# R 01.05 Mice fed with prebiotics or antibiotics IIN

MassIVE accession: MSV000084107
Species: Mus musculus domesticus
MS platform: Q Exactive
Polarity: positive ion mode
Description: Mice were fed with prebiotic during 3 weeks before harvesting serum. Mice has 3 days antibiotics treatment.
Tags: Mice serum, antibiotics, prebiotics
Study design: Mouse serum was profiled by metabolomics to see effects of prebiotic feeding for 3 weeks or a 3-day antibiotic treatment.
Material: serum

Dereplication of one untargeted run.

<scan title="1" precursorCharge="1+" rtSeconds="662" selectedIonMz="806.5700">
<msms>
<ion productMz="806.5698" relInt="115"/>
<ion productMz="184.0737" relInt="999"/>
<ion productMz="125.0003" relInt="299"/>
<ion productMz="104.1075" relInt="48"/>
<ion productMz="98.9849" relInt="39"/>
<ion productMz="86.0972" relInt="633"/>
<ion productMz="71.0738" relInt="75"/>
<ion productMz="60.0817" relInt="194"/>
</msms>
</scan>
PC 38:6, C46H80NO8P, [M+H]+; phosphatidylcholine by its class-specific fragments.

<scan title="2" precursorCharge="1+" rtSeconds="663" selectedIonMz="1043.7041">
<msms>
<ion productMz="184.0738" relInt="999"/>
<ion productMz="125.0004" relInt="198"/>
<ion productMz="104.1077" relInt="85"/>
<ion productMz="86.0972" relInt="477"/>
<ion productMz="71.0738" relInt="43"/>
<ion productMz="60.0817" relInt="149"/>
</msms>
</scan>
[2M+H]+ of LPC 18:1, C26H52NO7P. Another ion of the same compound would help confirm this.

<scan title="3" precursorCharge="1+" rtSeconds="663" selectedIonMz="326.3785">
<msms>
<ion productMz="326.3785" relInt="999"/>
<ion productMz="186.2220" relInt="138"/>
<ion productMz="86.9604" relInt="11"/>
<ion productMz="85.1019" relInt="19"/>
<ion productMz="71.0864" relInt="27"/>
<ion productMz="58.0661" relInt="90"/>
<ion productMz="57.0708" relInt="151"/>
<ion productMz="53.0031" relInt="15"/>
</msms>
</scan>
Didecyl-dimethylammonium, CCCCCCCCCC[N+](C)(C)CCCCCCCCCC or a close isomer (C22H48N, [M]+). Class: Organonitrogen compounds.
Possible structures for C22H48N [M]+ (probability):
Didecyl-dimethylammonium, CCCCCCCCCC[N+](C)(C)CCCCCCCCCC 0.97
something else 0.03
